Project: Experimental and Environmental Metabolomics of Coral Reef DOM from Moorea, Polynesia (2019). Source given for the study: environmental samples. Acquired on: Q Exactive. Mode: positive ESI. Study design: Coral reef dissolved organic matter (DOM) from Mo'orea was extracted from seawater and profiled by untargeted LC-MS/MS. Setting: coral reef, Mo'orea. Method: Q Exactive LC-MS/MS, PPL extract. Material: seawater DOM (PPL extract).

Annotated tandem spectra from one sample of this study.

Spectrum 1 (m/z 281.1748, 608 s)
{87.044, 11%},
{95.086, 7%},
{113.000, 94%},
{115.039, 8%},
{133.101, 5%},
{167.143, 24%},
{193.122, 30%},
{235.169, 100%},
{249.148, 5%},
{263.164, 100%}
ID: Peaks explained: 263.164 C16H23O3+, 235.169 C15H23O2+, 193.122 C12H17O2+, 167.143 C11H19O+, 115.039 C5H7O3+, 87.044 C4H7O2+. Ion C16H25O4+, likely [M+H]+ of C16H24O4; structure open.

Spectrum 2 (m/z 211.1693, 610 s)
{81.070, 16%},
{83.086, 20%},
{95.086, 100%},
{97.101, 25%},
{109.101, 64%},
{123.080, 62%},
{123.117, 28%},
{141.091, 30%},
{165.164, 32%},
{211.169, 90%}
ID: Fragments: 165.164 C12H21+, 123.080 C8H11O+, 109.101 C8H13+, 95.086 C7H11+. Ion C13H23O2+, likely [M+H]+ of C13H22O2; structure open.

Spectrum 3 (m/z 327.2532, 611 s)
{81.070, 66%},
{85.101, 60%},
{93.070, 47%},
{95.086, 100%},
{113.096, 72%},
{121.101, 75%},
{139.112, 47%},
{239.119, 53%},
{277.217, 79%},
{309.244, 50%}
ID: Main product ions: 121.101 C9H13+, 113.096 C7H13O+, 95.086 C7H11+. Ion C19H35O4+, likely [M+H]+ of C19H34O4; structure open. Class: Fatty Acyls.

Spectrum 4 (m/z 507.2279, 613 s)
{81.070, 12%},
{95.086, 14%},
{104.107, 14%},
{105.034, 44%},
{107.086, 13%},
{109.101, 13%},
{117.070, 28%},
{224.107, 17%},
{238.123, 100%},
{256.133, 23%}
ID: Main product ions: 256.133 C16H18NO2+, 238.123 C16H16NO+, 224.107 C15H14NO+, 117.070 C9H9+, 105.034 C7H5O+, 95.086 C7H11+. Ion C32H31N2O4+, likely [M+H]+ of C32H30N2O4; structure open. Class: Carboxylic acids and derivatives.
Structure candidates for C32H30N2O4 [M+H]+, most likely first: Asperphenamate, O=C(NC(COC(=O)C(Cc1ccccc1)NC(=O)c1ccccc1)Cc1ccccc1)c1ccccc1 (0.16); not listed (0.84)

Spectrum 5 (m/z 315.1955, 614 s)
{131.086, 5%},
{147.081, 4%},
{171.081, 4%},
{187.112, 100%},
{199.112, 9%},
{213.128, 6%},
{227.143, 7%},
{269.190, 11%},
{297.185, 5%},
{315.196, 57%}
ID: The precursor loses CH2O2 (formic acid (or H2O + CO)) to 269.190. [M+H]+ of C20H26O3. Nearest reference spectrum 1,4a-dimethyl-9-oxo-7-propan-2-yl-3,4,10,10a-tetrahydro-2H-phenanthrene-1-carboxylic acid, CC(C)c1ccc2c(c1)C(=O)CC1C(C)(C(=O)O)CCCC21C; the fit is partial, so an isomer is as likely. (Lipids and lipid-like molecules / Prenol lipids)

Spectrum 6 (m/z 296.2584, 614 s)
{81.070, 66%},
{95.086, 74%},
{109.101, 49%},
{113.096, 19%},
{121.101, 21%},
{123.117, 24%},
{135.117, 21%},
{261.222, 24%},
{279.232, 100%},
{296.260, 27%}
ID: Main product ions: 279.232 C18H31O2+, 95.086 C7H11+, 81.070 C6H9+. The ion is C18H34NO2+.

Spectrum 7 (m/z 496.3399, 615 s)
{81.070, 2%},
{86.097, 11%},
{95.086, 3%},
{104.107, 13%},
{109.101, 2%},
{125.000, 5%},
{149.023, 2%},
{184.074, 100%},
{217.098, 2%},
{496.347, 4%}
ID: Fragments: 184.074 C5H15NO4P+, 104.107 C5H14NO+, 86.097 C5H12N+. lysophosphatidylcholine; LPC 16:0; C24H50NO7P; [M+H]+.

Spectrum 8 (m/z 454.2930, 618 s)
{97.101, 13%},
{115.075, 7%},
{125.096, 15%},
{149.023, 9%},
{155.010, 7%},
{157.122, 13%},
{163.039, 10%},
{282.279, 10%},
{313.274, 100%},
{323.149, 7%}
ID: Peaks explained: 313.274 C19H37O3+, 157.122 C9H17O2+, 125.096 C8H13O+. LPE 16:0, C21H44NO7P, [M+H]+; lysophosphatidylethanolamine by its class-specific fragments.

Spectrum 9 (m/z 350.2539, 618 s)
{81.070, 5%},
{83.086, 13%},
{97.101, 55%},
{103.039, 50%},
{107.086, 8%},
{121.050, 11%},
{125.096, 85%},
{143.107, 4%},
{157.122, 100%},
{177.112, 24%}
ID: Assigned ions: 177.112 C8H17O4+, 157.122 C9H17O2+, 125.096 C8H13O+, 103.039 C4H7O3+, 97.101 C7H13+, 83.086 C6H11+. Ion C17H36NO6+, likely [M+NH4]+ of C17H32O6; structure open.

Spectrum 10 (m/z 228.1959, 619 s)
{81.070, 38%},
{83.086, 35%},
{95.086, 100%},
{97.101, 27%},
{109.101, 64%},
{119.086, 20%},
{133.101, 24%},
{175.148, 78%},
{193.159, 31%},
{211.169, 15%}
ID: Assigned ions: 193.159 C13H21O+, 175.148 C13H19+, 109.101 C8H13+, 95.086 C7H11+, 83.086 C6H11+, 81.070 C6H9+. The ion is C13H26NO2+. Class: Fatty Acyls.

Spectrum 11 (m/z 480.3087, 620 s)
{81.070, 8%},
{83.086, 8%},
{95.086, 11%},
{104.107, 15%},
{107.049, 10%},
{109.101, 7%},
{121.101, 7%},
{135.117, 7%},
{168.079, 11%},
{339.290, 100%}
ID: Fragment formulas: 339.290 C21H39O3+, 168.079 C5H15NO3P+. lysophosphatidylethanolamine; LPE 18:1; C23H46NO7P; [M+H]+.

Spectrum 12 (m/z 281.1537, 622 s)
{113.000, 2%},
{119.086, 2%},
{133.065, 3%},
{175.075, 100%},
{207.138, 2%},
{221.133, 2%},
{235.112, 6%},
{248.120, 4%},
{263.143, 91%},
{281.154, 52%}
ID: Main product ions: 263.143 C19H19O+, 235.112 C17H15O+, 175.075 C11H11O2+. Ion C19H21O2+, likely [M+H]+ of C19H20O2; structure open.

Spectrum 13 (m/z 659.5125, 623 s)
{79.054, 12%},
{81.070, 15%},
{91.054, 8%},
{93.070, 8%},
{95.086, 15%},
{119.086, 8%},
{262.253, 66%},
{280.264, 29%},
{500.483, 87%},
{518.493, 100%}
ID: Fragment formulas: 518.493 C34H64NO2+, 500.483 C34H62NO+, 262.253 C18H32N+. Ion C36H72N2O6P+, likely [M+H]+ of C36H71N2O6P; structure open. Class: Organic phosphoric acids and derivatives.

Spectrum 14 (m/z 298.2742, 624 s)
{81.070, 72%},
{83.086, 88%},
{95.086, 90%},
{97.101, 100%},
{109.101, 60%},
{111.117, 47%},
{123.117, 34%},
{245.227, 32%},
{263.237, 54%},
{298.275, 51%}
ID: Main product ions: 263.237 C18H31O+, 109.101 C8H13+, 97.101 C7H13+, 95.086 C7H11+, 83.086 C6H11+, 81.070 C6H9+. The ion is C18H36NO2+. Class: Fatty Acyls.

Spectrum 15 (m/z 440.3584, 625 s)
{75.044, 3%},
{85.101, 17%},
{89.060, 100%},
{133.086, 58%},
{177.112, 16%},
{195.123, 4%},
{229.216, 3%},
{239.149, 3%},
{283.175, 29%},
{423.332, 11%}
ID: Peaks explained: 283.175 C12H27O7+, 133.086 C6H13O3+, 89.060 C4H9O2+. Ion C22H50NO7+, likely [M+NH4]+ of C22H46O7; structure open. Class: Organooxygen compounds.
Structure candidates for C22H46O7 [M+NH4]+, most likely first: CCCCCCCCCCOCCOCCOCCOCCOCCOCCO (0.45); CC(C)CCCCCCCOCCOCCOCCOCCOCCOCCO (0.06); not listed (0.49)

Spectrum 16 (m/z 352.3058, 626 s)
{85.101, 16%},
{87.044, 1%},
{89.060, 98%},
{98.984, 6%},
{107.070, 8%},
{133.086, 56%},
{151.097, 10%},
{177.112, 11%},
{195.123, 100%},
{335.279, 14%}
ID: Fragment formulas: 335.279 C18H39O5+, 195.123 C8H19O5+, 151.097 C6H15O4+, 85.101 C6H13+. Ion C18H42NO5+, likely [M+NH4]+ of C18H38O5; structure open. Class: Organooxygen compounds.
Structure candidates for C18H38O5 [M+NH4]+, most likely first: 2-[2-[2-(2-decoxyethoxy)ethoxy]ethoxy]ethanol, CCCCCCCCCCOCCOCCOCCOCCO (0.37); 2-[2-[2-[2-(8-methylnonoxy)ethoxy]ethoxy]ethoxy]ethanol, CC(C)CCCCCCCOCCOCCOCCOCCO (0.05); not listed (0.58)

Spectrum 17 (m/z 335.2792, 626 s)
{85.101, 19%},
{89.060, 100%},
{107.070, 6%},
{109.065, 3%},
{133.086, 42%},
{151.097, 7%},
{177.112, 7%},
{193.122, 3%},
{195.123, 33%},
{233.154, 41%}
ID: Assigned ions: 195.123 C8H19O5+, 85.101 C6H13+. Ion C18H39O5+, likely [M+H]+ of C18H38O5; structure open. Class: Organooxygen compounds.
Structure candidates for C18H38O5 [M+H]+, most likely first: 2-[2-[2-(2-decoxyethoxy)ethoxy]ethoxy]ethanol, CCCCCCCCCCOCCOCCOCCOCCO (0.30); 2-[2-[2-[2-(3-methylnonoxy)ethoxy]ethoxy]ethoxy]ethanol, CCCCCCC(C)CCOCCOCCOCCOCCO (0.07); 2-[2-[2-[2-(8-methylnonoxy)ethoxy]ethoxy]ethoxy]ethanol, CC(C)CCCCCCCOCCOCCOCCOCCO (0.06); 2-[2-[2-[2-(7-methylnonoxy)ethoxy]ethoxy]ethoxy]ethanol, CCC(C)CCCCCCOCCOCCOCCOCCO (0.03); not listed (0.54)

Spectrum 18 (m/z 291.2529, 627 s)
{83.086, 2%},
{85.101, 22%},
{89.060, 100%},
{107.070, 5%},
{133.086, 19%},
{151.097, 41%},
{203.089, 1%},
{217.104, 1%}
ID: Fragments: 151.097 C6H15O4+, 85.101 C6H13+. Ion C16H35O4+, likely [M+H]+ of C16H34O4; structure open. Class: Organooxygen compounds.
Structure candidates for C16H34O4 [M+H]+, most likely first: 2-[2-(2-decoxyethoxy)ethoxy]ethanol, CCCCCCCCCCOCCOCCOCCO (0.30); 2-[2-[2-(8-methylnonoxy)ethoxy]ethoxy]ethanol, CC(C)CCCCCCCOCCOCCOCCO (0.16); 2-[2-[2-(7-methylnonoxy)ethoxy]ethoxy]ethanol, CCC(C)CCCCCCOCCOCCOCCO (0.06); 2-[2-[2-(3-methylnonoxy)ethoxy]ethoxy]ethanol, CCCCCCC(C)CCOCCOCCOCCO (0.06); not listed (0.42)

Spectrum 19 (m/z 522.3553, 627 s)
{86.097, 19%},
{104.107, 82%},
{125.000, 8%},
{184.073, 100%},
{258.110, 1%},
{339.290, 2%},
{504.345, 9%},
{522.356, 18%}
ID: Peaks explained: 504.345 C26H51NO6P+, 184.073 C5H15NO4P+, 104.107 C5H14NO+, 86.097 C5H12N+. Lipid: LPC 18:1 (C26H52NO7P, [M+H]+).

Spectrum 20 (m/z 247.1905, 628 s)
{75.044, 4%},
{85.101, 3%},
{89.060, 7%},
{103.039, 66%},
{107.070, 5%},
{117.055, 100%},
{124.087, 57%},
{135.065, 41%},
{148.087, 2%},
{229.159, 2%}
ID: Peaks explained: 135.065 C5H11O4+, 117.055 C5H9O3+, 103.039 C4H7O3+, 89.060 C4H9O2+. Ion C13H27O4+, likely [M+H]+ of C13H26O4; structure open.

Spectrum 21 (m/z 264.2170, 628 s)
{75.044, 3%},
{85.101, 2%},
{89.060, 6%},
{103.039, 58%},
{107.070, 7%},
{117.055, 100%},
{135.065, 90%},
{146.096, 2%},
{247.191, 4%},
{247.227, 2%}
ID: Assigned ions: 135.065 C5H11O4+, 117.055 C5H9O3+, 107.070 C4H11O3+, 103.039 C4H7O3+, 89.060 C4H9O2+. Ion C13H30NO4+, likely [M+NH4]+ of C13H26O4; structure open.

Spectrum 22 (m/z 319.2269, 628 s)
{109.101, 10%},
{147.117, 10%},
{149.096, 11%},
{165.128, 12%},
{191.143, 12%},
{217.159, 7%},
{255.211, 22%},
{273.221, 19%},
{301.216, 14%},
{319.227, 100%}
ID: Fragment formulas: 301.216 C20H29O2+, 273.221 C19H29O+, 255.211 C19H27+. The ion is C20H31O3+. Class: Prenol lipids.

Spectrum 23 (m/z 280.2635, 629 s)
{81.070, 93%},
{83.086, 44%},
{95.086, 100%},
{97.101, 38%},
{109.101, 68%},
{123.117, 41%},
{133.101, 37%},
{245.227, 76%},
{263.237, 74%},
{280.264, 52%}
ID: Assigned ions: 245.227 C18H29+, 95.086 C7H11+, 81.070 C6H9+. The ion is C18H34NO+. Class: Fatty Acyls.

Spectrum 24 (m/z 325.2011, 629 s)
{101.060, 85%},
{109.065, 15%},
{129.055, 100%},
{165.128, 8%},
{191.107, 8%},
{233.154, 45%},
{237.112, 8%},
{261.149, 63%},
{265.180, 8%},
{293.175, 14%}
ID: Fragment formulas: 129.055 C6H9O3+, 101.060 C5H9O2+. Ion C18H29O5+, likely [M+H]+ of C18H28O5; structure open.

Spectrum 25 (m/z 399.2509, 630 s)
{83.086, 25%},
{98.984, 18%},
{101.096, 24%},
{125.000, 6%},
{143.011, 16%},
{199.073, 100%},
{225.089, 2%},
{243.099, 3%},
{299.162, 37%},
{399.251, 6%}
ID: Fragment formulas: 299.162 C12H28O6P+, 199.073 C6H16O5P+, 101.096 C6H13O+, 83.086 C6H11+. Tri(butoxyethyl)phosphate, C18H39O7P, [M+H]+, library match (level 2). SMILES CCCCOCCOP(=O)(OCCOCCCC)OCCOCCCC. (Organic acids and derivatives > Organic phosphoric acids and derivatives)

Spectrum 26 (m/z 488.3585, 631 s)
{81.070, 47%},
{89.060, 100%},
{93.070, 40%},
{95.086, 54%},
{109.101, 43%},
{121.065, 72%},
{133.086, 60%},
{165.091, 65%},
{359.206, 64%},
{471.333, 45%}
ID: The ion is C26H50NO7+. Class: Benzene and substituted derivatives.

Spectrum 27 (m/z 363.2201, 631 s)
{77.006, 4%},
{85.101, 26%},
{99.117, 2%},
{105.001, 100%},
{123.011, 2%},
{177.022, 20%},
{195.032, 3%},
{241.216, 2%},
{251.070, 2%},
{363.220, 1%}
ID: Peaks explained: 105.001 C3H5O2S+, 85.101 C6H13+. Ion C18H35O5S+, likely [M+H]+ of C18H34O5S; structure open. Class: Carboxylic acids and derivatives.
Structure candidates for C18H34O5S [M+H]+, most likely first: CCCCCCCCCCCCOC(=O)CCS(=O)CCC(=O)O (in silico) (0.12); not listed (0.88)

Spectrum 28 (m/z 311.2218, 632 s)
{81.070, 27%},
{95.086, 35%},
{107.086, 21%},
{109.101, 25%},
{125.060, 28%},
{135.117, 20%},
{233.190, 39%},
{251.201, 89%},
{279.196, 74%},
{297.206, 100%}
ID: Assigned ions: 297.206 C17H29O4+, 279.196 C17H27O3+, 251.201 C16H27O2+. The ion is C18H31O4+.

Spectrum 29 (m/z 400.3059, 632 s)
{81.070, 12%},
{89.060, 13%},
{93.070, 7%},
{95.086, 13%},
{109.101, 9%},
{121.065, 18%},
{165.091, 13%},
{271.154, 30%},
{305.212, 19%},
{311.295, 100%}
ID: Ion formula probably C22H42NO5+.

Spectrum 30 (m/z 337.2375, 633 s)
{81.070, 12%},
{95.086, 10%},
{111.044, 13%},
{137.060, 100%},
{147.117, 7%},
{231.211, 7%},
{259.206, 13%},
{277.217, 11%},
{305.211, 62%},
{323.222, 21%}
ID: Assigned ions: 305.211 C19H29O3+, 137.060 C8H9O2+. The ion is C20H33O4+.

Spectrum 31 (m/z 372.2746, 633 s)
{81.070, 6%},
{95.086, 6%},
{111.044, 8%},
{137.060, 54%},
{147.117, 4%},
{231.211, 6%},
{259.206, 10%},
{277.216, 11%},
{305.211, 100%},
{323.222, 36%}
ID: Peaks explained: 323.222 C19H31O4+, 305.211 C19H29O3+, 277.216 C18H29O2+, 137.060 C8H9O2+. The ion is C20H38NO5+.

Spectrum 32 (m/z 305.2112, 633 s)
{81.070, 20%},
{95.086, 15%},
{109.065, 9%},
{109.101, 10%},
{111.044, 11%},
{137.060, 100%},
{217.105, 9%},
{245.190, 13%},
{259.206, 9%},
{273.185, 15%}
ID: Peaks explained: 137.060 C8H9O2+, 81.070 C6H9+. The ion is C19H29O3+. May be an in-source fragment of 29.

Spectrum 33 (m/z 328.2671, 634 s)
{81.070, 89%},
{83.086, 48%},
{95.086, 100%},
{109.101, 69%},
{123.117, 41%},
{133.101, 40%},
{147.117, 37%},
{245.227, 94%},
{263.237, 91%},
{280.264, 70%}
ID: Fragments: 263.237 C18H31O+, 245.227 C18H29+, 95.086 C7H11+, 81.070 C6H9+. Ion C19H38NOS+; neutral C19H37NOS, RDBE 2; structure open.

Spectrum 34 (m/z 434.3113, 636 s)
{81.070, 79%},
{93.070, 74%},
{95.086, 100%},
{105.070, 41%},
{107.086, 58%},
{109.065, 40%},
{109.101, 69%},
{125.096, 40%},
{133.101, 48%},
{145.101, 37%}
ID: Assigned ions: 133.101 C10H13+, 109.101 C8H13+, 107.086 C8H11+, 95.086 C7H11+, 93.070 C7H9+, 81.070 C6H9+. Ion formula probably C22H44NO7+.

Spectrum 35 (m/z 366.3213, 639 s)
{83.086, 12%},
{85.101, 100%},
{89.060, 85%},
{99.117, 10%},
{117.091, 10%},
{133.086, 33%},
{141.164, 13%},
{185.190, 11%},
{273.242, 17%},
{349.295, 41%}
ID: Assigned ions: 349.295 C19H41O5+, 273.242 C16H33O3+, 141.164 C10H21+, 85.101 C6H13+. Ion C19H44NO5+, likely [M+NH4]+ of C19H40O5; structure open. Class: Organooxygen compounds.

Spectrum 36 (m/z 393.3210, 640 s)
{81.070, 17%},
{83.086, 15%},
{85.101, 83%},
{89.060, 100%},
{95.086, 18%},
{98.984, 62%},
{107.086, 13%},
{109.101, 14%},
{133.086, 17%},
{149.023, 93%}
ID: Fragment formulas: 95.086 C7H11+, 85.101 C6H13+. Ion C21H45O6+, likely [M+H]+ of C21H44O6; structure open. Class: Organooxygen compounds.

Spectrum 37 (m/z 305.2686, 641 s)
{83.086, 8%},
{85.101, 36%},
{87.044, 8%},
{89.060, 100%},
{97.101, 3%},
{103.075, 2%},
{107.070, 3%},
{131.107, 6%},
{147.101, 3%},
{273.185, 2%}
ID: Assigned ions: 85.101 C6H13+, 83.086 C6H11+. Ion C17H37O4+, likely [M+H]+ of C17H36O4; structure open. Class: Organooxygen compounds.
Structure candidates for C17H36O4 [M+H]+, most likely first: CCCCCCCCCCOCCOCCOCC(C)O (in silico) (0.17); CCCCCCCCCCOCCOCCOCCCO (in silico) (0.03); not listed (0.80)

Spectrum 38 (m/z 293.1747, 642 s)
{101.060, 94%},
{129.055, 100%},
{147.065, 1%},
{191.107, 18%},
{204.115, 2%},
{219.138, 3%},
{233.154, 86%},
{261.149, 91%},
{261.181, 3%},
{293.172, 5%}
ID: Assigned ions: 129.055 C6H9O3+, 101.060 C5H9O2+. Ion C17H25O4+, likely [M+H]+ of C17H24O4; structure open.
Structure candidates for C17H24O4 [M+H]+, most likely first: COC(=O)CCCC(=O)c1cc(C(C)C)c(OC)cc1C (0.11); methyl 5-(4-ethoxy-2,3,6-trimethylphenyl)-5-oxopentanoate, CCOc1cc(C)c(C(=O)CCCC(=O)OC)c(C)c1C (0.06); not listed (0.83)
